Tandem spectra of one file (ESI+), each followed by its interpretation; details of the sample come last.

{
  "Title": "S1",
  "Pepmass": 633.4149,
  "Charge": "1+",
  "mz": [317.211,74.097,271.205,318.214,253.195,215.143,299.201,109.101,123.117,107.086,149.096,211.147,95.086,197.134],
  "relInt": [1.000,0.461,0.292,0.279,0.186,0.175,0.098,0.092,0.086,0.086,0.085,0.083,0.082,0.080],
  "ann": ["C20H29O3+","","C19H27O+","","C19H25+","C15H19O+","C20H27O2+","C8H13+","","C8H11+","C10H13O+","","C7H11+","C15H17+"]
}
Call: Composition C40H57O6+; not identified further. Class: Prenol lipids. Elutes at 538 s.

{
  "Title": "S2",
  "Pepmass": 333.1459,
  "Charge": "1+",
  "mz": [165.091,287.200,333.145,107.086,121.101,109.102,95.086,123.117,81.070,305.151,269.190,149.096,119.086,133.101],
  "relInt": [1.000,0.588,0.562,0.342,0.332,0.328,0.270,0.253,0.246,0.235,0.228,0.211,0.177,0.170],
  "ann": ["C10H13O2+","","C20H22NaO3+ precursor","C8H11+","","C8H13+","C7H11+","","C6H9+","C19H22NaO2+","","C10H13O+","C9H11+",""]
}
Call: Composition C20H22NaO3+; not identified further. Another ion of the same compound would help confirm this. Elutes at 549 s.

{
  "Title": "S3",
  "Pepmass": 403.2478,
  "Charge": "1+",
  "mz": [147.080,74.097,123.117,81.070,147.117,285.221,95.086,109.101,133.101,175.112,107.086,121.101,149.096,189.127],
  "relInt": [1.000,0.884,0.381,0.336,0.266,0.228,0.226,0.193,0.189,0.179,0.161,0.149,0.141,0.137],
  "ann": ["C10H11O+","","","C6H9+","","C20H29O+","C7H11+","C8H13+","","C12H15O+","C8H11+","","C10H13O+","C13H17O+"]
}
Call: Ion C24H35O5+, likely [M+H]+ of C24H34O5; structure open. Class: Prenol lipids. Elutes at 552 s.

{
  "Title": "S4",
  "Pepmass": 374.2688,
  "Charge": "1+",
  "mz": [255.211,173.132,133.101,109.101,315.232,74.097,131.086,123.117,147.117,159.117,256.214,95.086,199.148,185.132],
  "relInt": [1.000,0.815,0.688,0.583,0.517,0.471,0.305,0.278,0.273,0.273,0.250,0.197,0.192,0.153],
  "ann": ["C19H27+","","","C8H13+","C21H31O2+","","","","","","","C7H11+","C15H19+","C14H17+"]
}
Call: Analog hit: a known compound | C=CC1(C)C=C2C(O)CC3C(C)(C(=O)O)CCCC3(C)C2CC1 | [M+CH3CN+H]+ | delta +14.0157 | +CH2. So [M+CH3CN+H]+ of C21H32O3. The link is tentative. Elutes at 549 s.

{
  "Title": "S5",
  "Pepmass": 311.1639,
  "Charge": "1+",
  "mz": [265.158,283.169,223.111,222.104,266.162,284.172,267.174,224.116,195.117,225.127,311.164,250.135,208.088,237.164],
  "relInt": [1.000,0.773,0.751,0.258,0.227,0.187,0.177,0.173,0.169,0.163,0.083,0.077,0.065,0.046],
  "ann": ["C19H21O+","C19H23O2+","C16H15O+","C16H14O+•","","","C19H23O+","","C15H15+","C16H17O+","C20H23O3+ precursor","","","C18H21+"]
}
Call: Composition C20H23O3+; not identified further. Elutes at 548 s.

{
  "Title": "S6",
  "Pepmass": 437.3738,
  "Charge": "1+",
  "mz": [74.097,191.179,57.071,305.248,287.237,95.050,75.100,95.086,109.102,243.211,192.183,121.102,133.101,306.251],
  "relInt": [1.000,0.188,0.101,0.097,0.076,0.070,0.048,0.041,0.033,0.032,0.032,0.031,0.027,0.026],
  "ann": ["C4H12N+","C14H23+","C4H9+","C20H33O2+","","C6H7O+","","C7H11+","","","","","",""]
}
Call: Composition C26H49N2O3+; not identified further. Another ion of the same compound would help confirm this. Elutes at 542 s.

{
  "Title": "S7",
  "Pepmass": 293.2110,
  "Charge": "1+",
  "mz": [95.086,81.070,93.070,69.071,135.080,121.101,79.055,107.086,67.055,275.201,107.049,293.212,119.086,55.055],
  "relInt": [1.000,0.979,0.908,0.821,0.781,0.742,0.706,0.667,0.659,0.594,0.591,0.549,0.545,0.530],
  "ann": ["C7H11+","C6H9+","C7H9+","C5H9+","C9H11O+","","C6H7+","C8H11+","C5H7+","C18H27O2+","C7H7O+","C18H29O3+ precursor","C9H11+","C4H7+"]
}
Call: Composition C18H29O3+; not identified further. Class: Fatty Acyls. Elutes at 548 s.

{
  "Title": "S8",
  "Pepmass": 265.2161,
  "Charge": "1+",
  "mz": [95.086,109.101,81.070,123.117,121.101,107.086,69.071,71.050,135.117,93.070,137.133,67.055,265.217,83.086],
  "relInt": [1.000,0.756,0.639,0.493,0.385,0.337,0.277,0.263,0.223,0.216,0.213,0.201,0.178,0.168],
  "ann": ["C7H11+","C8H13+","C6H9+","","","C8H11+","C5H9+","C4H7O+","","C7H9+","C10H17+","C5H7+","C17H29O2+ precursor","C6H11+"]
}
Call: Composition C17H29O2+; not identified further. Elutes at 556 s.

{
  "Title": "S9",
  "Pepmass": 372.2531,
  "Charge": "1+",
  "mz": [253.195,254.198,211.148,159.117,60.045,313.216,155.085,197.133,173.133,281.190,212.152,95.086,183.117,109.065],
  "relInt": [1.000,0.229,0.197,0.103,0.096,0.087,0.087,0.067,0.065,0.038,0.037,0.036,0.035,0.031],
  "ann": ["C19H25+","","C16H19+","","C2H6NO+","C21H29O2+","C12H11+","C15H17+","","","","","",""]
}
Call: Composition C23H34NO3+; not identified further. Class: Prenol lipids. Elutes at 536 s.

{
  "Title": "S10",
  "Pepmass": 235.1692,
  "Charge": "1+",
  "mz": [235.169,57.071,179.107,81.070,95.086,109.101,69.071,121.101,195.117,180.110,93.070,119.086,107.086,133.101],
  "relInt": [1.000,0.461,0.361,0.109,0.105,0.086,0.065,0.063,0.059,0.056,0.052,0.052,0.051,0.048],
  "ann": ["C15H23O2+ precursor","C4H9+","C11H15O2+","C6H9+","C7H11+","C8H13+","C5H9+","","","","C7H9+","C9H11+","C8H11+",""]
}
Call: Ion C15H23O2+, likely [M+H]+ of C15H22O2; structure open. Elutes at 546 s.
Chance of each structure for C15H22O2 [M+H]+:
  3,5-Ditert-butyl-4-hydroxybenzaldehyde, CC(C)(C)c1cc(C=O)cc(C(C)(C)C)c1O (11%)
  3,5-Di-tert-butylsalicylaldehyde, CC(C)(C)c1cc(C=O)c(O)c(C(C)(C)C)c1 (11%)
  3,5-Di-tert-butylbenzoic acid, CC(C)(C)c1cc(C(=O)O)cc(C(C)(C)C)c1 (4%)
  not listed (74%)

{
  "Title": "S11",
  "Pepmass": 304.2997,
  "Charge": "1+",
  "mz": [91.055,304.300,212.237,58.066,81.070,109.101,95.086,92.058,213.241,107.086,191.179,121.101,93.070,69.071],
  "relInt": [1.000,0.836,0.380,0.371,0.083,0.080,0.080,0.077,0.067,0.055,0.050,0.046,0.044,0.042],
  "ann": ["C7H7+","C21H38N+ precursor","C14H30N+","C3H8N+","C6H9+","C8H13+","C7H11+","","","C8H11+","C14H23+","","C7H9+","C5H9+"]
}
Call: [M]+ of C21H38N: Benzododecinium, CCCCCCCCCCCC[N+](C)(C)Cc1ccccc1, or an isomer much like it. Class: Benzene and substituted derivatives. Elutes at 546 s.
Chance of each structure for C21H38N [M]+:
  Benzododecinium, CCCCCCCCCCCC[N+](C)(C)Cc1ccccc1 (90%)
  not listed (10%)

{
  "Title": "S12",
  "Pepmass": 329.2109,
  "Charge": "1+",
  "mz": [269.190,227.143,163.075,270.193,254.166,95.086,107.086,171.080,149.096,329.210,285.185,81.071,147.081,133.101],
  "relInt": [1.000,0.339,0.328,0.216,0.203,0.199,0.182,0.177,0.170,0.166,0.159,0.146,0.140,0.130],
  "ann": ["C19H25O+","C16H19O+","C10H11O2+","","C18H22O+•","C7H11+","C8H11+","C12H11O+","C10H13O+","C21H29O3+ precursor","C19H25O2+","C6H9+","C10H11O+",""]
}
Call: Composition C21H29O3+; not identified further. Elutes at 555 s.

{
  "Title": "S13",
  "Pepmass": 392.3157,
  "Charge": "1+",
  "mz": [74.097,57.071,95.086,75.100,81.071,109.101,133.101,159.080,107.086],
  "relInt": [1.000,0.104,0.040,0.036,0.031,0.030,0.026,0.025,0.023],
  "ann": ["","C4H9+","C7H11+","","","","","",""]
}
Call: Composition C24H42NO3+; not identified further. Elutes at 547 s.

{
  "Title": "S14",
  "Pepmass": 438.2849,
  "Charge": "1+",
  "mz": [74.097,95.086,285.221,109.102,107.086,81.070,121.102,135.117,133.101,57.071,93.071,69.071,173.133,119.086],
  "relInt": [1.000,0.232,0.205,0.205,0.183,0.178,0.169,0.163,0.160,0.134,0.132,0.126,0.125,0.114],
  "ann": ["","C7H11+","C20H29O+","C8H13+","C8H11+","C6H9+","","","","C4H9+","C7H9+","C5H9+","","C9H11+"]
}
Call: Composition C24H40NO6+; not identified further. Class: Prenol lipids. Elutes at 548 s.

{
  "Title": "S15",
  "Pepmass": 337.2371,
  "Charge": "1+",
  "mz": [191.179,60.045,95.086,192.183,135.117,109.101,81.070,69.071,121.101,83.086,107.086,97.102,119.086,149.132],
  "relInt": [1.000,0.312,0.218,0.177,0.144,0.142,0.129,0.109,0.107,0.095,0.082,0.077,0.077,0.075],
  "ann": ["C14H23+","","C7H11+","","","C8H13+","C6H9+","C5H9+","","C6H11+","C8H11+","C7H13+","C9H11+","C11H17+"]
}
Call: Ion C20H33O4+, likely [M+H]+ of C20H32O4; structure open. Elutes at 547 s.

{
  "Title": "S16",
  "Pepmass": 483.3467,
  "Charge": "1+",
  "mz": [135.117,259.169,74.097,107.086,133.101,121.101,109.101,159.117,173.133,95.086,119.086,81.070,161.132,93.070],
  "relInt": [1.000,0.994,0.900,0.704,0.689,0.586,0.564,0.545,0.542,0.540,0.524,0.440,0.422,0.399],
  "ann": ["","C17H23O2+","","C8H11+","","","C8H13+","","","C7H11+","C9H11+","C6H9+","C12H17+","C7H9+"]
}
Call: Composition C31H47O4+; not identified further. Class: Prenol lipids. Elutes at 555 s.

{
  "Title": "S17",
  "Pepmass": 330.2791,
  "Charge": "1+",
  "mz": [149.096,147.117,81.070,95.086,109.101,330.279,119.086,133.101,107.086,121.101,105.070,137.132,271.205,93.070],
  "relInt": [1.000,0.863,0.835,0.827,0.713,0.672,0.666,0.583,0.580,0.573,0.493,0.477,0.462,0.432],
  "ann": ["C10H13O+","","C6H9+","C7H11+","C8H13+","C22H36NO+ precursor","C9H11+","","C8H11+","","C8H9+","C10H17+","C19H27O+","C7H9+"]
}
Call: Composition C22H36NO+; not identified further. Class: Prenol lipids. Elutes at 543 s.

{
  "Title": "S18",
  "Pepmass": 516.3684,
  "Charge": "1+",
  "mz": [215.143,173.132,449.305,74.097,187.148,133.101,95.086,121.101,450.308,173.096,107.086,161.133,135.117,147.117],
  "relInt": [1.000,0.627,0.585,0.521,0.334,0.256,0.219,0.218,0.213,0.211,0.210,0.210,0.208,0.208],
  "ann": ["C15H19O+","","C30H41O3+","","C14H19+","","C7H11+","","","C12H13O+","C8H11+","C12H17+","",""]
}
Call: Composition C31H50NO5+; not identified further. Elutes at 547 s.

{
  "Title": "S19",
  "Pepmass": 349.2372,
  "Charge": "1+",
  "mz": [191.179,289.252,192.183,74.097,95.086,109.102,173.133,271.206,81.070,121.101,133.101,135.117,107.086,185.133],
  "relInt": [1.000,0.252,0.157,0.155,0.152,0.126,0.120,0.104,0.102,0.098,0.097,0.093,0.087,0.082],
  "ann": ["C14H23+","","","","C7H11+","C8H13+","","C19H27O+","C6H9+","","","","C8H11+","C14H17+"]
}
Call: Ion C21H33O4+, likely [M+H]+ of C21H32O4; structure open. Elutes at 545 s.

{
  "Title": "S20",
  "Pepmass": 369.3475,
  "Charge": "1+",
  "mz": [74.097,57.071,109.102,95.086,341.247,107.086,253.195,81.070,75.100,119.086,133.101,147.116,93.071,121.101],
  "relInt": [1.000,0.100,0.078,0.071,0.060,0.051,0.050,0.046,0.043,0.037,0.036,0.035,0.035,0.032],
  "ann": ["C4H12N+","C4H9+","C8H13+","C7H11+","","C8H11+","","C6H9+","","","","","",""]
}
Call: Composition C22H45N2O2+; not identified further. Elutes at 545 s.

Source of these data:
Source given for the study: environmental samples
Acquired on: Q Exactive HF
Preparation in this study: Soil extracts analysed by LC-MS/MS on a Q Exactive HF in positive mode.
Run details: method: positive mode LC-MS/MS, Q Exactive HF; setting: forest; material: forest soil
Project: Tuebingen Forest Soil Meta-Metabolome
Keywords: Soil, Meta-Metabolome
